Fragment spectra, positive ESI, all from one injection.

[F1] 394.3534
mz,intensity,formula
89.0594,999,
107.0699,33,
133.0857,330,
151.0963,59,C6H15O4+
177.1122,33,
195.1226,122,C8H19O5+ (C13H29N lost)
Call: Likely formula C21H44O5 ([M+NH4]+, ion C21H48NO5+). Likely class: Organooxygen compounds. Retention time: 14.4 min.
Possible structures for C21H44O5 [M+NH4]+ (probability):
2-[2-[2-(2-tridecoxyethoxy)ethoxy]ethoxy]ethanol, CCCCCCCCCCCCCOCCOCCOCCOCCO 13%
2-[2-[2-(2-tridecan-7-yloxyethoxy)ethoxy]ethoxy]ethanol, CCCCCCC(CCCCCC)OCCOCCOCCOCCO 6%
CCCCCCCCCCCC(C)OCCOCCOCCOCCO (in silico) 4%
other 77%

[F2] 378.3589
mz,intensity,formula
76.9708,20,
89.0594,999,
90.0628,138,
107.0702,23,
133.0857,169,
134.0889,52,
151.0962,130,C6H15O4+
Call: Likely formula C21H44O4 ([M+NH4]+, ion C21H48NO4+). Likely class: Organooxygen compounds. Retention time: 14.5 min.
Possible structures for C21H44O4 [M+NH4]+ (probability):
2-[2-(2-pentadecoxyethoxy)ethoxy]ethanol, CCCCCCCCCCCCCCCOCCOCCOCCO 48%
other 52%

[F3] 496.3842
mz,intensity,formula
71.0855,30,
87.0438,200,C4H7O2+
89.0594,999,C4H9O2+
103.0386,342,C4H7O3+
131.0697,75,C6H11O3+
133.0858,471,C6H13O3+
175.0964,49,C8H15O4+
177.1119,80,C8H17O4+
178.0278,32,
192.1318,35,
197.1906,44,
283.1763,30,
Call: Likely formula C25H50O8 ([M+NH4]+, ion C25H54NO8+). Likely class: Carboxylic acids and derivatives. Retention time: 14.6 min.
Possible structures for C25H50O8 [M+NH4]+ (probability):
CCCCCCCCCCCCCOCCOCCOCCOCCOCCOCC(=O)O 7%
CCCCCCCCCCCCCOC(=O)COCCOCCOCCOCCOCCO (in silico) 3%
other 90%

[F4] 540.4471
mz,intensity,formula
71.0853,56,C5H11+
73.0281,255,C3H5O2+
85.1011,35,
87.0437,146,C4H7O2+
89.0594,999,
100.0405,21,
103.0387,269,C4H7O3+
130.1712,21,
131.0701,53,C6H11O3+
133.0857,529,
156.9698,24,
177.1124,70,
179.1795,23,
197.1898,34,
312.2575,23,
Call: Likely formula C28H58O8 ([M+NH4]+, ion C28H62NO8+). Likely class: Organooxygen compounds. Retention time: 14.6 min.
Possible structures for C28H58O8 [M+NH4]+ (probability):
CCCCCCCCCCCCCCOCCOCCOCCOCCOCCOCCOCCO 50%
other 50%

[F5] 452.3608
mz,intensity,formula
71.0854,71,C5H11+
73.0282,247,C3H5O2+
85.1010,48,C6H13+
87.0437,92,C4H7O2+
89.0594,999,C4H9O2+
95.0852,34,
103.0386,178,C4H7O3+
103.0753,32,
109.1015,33,
121.0851,33,
127.9930,25,
133.0858,447,C6H13O3+
151.0964,40,C6H15O4+
177.1111,37,
195.1217,43,C8H19O5+
197.1904,34,
239.1488,62,C10H23O6+
Call: Likely formula C23H46O7 ([M+NH4]+, ion C23H50NO7+). Retention time: 14.8 min.
Possible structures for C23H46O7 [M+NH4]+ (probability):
C=CCCCCCCCCCOCCOCCOCCOCCOCCOCCO 11%
CCCCCCCCCCCCC(=O)OCCOCCOCCOCCOCCO (in silico) 5%
other 84%

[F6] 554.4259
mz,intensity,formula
87.0437,384,C4H7O2+
89.0593,781,C4H9O2+
103.0386,999,C4H7O3+
103.0745,39,
103.9858,27,
107.0698,29,
131.0700,119,C6H11O3+
133.0856,443,C6H13O3+
147.0647,61,C6H11O4+
175.0961,82,C8H15O4+
235.2545,25,
Call: Likely formula C28H56O9 ([M+NH4]+, ion C28H60NO9+). Retention time: 14.9 min.
Possible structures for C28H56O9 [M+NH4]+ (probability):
CCCCCCCCCCOCCOCCOCCOCCOCCOCCOCC(=O)OC(C)(C)C 13%
CCCCCCCCCCCCCCOCCOCCOCCOCCOCCOCCOCC(=O)O 6%
CCCCCCCCCCCCCCOC(=O)COCCOCCOCCOCCOCCOCCO (in silico) 5%
CCCCCCCCCCCCOCCOCCOCCOCCOCCOCCOCC(=O)OCC (in silico) 4%
other 72%

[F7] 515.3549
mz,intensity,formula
89.0597,41,C4H9O2+
144.0690,33,
261.1300,118,C10H22NaO6+
302.0518,40,
319.1365,999,C12H24NaO8+ (C14H28 lost)
319.1766,67,
457.3495,88,
467.7252,43,
515.3559,451,C26H52NaO8+ precursor
Call: Ion formula C26H52NaO8+; adduct and structure open. Retention time: 14.9 min.

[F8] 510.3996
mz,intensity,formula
87.0437,403,C4H7O2+
89.0593,999,C4H9O2+
94.9352,28,
103.0386,898,C4H7O3+
103.0753,102,C5H11O2+
131.0701,194,C6H11O3+
133.0857,427,C6H13O3+
163.0963,33,
165.1122,38,
175.0965,135,C8H15O4+
177.1121,70,C8H17O4+
195.1227,30,
197.8121,29,
235.0020,30,
291.0790,30,
474.5339,33,
Call: Likely formula C26H52O8 ([M+NH4]+, ion C26H56NO8+). Retention time: 15.0 min.
Possible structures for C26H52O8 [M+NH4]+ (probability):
CCCCCCCCCCCCCCOCCOCCOCCOCCOCCOCC(=O)O 13%
other 87%

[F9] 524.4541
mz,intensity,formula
73.0281,28,
87.0438,59,C4H7O2+
89.0593,999,
90.0628,46,
133.0857,587,
144.0620,26,
177.1121,109,
239.1497,50,
283.1747,54,C12H27O7+
470.4612,29,
482.0274,30,
Call: Likely formula C28H58O7 ([M+NH4]+, ion C28H62NO7+). Retention time: 15.0 min.
Possible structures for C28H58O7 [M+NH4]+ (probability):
CCCCCCCCCCCCCCCCOCCOCCOCCOCCOCCOCCO 45%
CCCCCCCCCCCCCCC(C)OCCOCCOCCOCCOCCOCCO (in silico) 4%
other 51%

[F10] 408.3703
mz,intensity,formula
71.0852,21,
89.0593,999,
107.0700,38,
133.0857,362,
151.0963,69,C6H15O4+
177.1122,33,
195.1227,172,C8H19O5+
Call: Likely formula C22H46O5 ([M+NH4]+, ion C22H50NO5+). Likely class: Organooxygen compounds. Retention time: 15.1 min.
Possible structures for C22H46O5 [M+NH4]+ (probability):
2-[2-[2-(2-tetradecoxyethoxy)ethoxy]ethoxy]ethanol, CCCCCCCCCCCCCCOCCOCCOCCOCCO 58%
other 42%

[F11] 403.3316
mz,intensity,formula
105.0332,112,C7H5O+
147.0916,58,C9H11N2+
148.0753,999,C9H10NO+
165.1018,85,C9H13N2O+
281.2951,119,C18H37N2+ (C7H6O2 lost)
282.2795,56,C18H36NO+ (C7H7NO lost)
Call: Likely formula C25H42N2O2 ([M+H]+, ion C25H43N2O2+). Likely class: Benzene and substituted derivatives. Retention time: 15.1 min.

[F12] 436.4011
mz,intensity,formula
87.0439,37,
89.0593,999,
90.0628,32,
107.0700,24,
133.0857,353,
134.0884,23,
151.0962,69,C6H15O4+
177.1128,27,
195.1225,210,C8H19O5+
Call: Likely formula C24H50O5 ([M+NH4]+, ion C24H54NO5+). Likely class: Organooxygen compounds. Retention time: 15.2 min.
Possible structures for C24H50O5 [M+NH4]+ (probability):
2-[2-[2-(2-hexadecoxyethoxy)ethoxy]ethoxy]ethanol, CCCCCCCCCCCCCCCCOCCOCCOCCOCCO 51%
other 49%

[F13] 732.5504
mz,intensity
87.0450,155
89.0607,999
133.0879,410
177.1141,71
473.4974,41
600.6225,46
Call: No annotation. Retention time: 15.3 min.

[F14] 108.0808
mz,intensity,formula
54.9968,6,
65.0384,133,C5H5+ (C2H5N lost)
67.0540,187,C5H7+ (C2H3N lost)
79.0540,10,C6H7+ (CH3N lost)
80.0492,12,C5H6N+ (C2H4 lost)
81.0702,6,
87.8894,7,
92.0493,34,C6H6N+ (CH4 lost)
92.0552,8,
93.0571,48,C6H7N+•
106.0644,7,
108.0805,999,C7H10N+ precursor
Call: Ion formula C7H10N+; adduct and structure open. Likely class: Pyridines and derivatives. Retention time: 15.5 min.

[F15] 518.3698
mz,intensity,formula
81.0698,89,C6H9+
83.0853,52,C6H11+
95.0854,120,C7H11+
97.1012,60,C7H13+
109.1011,62,C8H13+
111.1171,35,
117.0551,38,
121.1013,57,C9H13+
135.1170,63,C10H15+
149.1326,37,
159.0652,999,C7H11O4+
247.2427,50,
265.2532,147,
381.3006,541,C26H39NO+•
518.3747,56,
Call: Ion formula C27H52NO8+; adduct and structure open. Retention time: 15.7 min.

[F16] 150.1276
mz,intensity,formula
67.0539,23,
107.0718,25,
120.0809,47,C8H10N+ (C2H6 lost)
121.0884,165,C8H11N+•
122.9485,28,
134.0968,59,C9H12N+ (CH4 lost)
135.1042,740,C9H13N+•
150.1277,999,C10H16N+ precursor
Call: Ion formula C10H16N+; adduct and structure open. Retention time: 15.8 min.

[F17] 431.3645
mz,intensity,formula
105.0331,114,C7H5O+
147.0913,47,C9H11N2+
148.0752,999,C9H10NO+
165.1018,103,C9H13N2O+
309.3263,127,C20H41N2+ (C7H6O2 lost)
310.3102,60,C20H40NO+ (C7H7NO lost)
Call: Likely formula C27H46N2O2 ([M+H]+, ion C27H47N2O2+). Likely class: Benzene and substituted derivatives. Retention time: 16.2 min.

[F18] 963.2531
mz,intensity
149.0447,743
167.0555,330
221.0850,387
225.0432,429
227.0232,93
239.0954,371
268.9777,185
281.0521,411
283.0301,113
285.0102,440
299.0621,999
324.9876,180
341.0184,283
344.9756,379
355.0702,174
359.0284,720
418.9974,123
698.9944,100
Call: No annotation. Retention time: 16.8 min.

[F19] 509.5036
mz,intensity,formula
89.0596,22,
226.2150,36,
253.2633,196,C16H33N2+
254.2474,999,C16H32NO+
271.2738,68,C16H35N2O+
281.2956,151,C18H37N2+
282.2791,943,C18H36NO+
299.3062,67,C18H39N2O+
Call: Likely formula C32H64N2O2 ([M+H]+, ion C32H65N2O2+). Likely class: Fatty Acyls. Retention time: 17.0 min.
Possible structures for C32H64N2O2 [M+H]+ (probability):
N-[2-(tetradecanoylamino)ethyl]hexadecanamide, CCCCCCCCCCCCCCCC(=O)NCCNC(=O)CCCCCCCCCCCCC 50%
other 50%

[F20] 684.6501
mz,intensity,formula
81.0693,43,C6H9+
83.0848,32,
86.0595,77,C4H8NO+
95.0849,40,C7H11+
107.0847,29,
109.1005,37,
121.1007,40,C9H13+
135.1164,31,
252.2685,141,C17H34N+
254.2848,30,
264.2685,554,C18H34N+
265.2524,200,C18H33O+
270.2790,87,C17H36NO+
282.2795,999,C18H36NO+
300.2900,364,C18H38NO2+
359.0288,44,
648.6322,57,
666.6414,41,
Call: Likely formula C42H85NO5 ([M+H]+, ion C42H86NO5+). Retention time: 17.7 min.

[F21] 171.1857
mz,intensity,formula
55.0540,192,C4H7+ (C6H16N2 lost)
72.0440,72,
72.0805,243,C4H10N+ (C6H13N lost)
89.0706,25,
100.1117,999,C6H14N+ (C4H9N lost)
128.1429,47,C8H18N+ (C2H5N lost)
Call: Likely formula C10H22N2 ([M+H]+, ion C10H23N2+). Retention time: 18.2 min.

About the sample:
Run type: blank
Method: Orbitrap ID-X, LC-MS/MS
Project: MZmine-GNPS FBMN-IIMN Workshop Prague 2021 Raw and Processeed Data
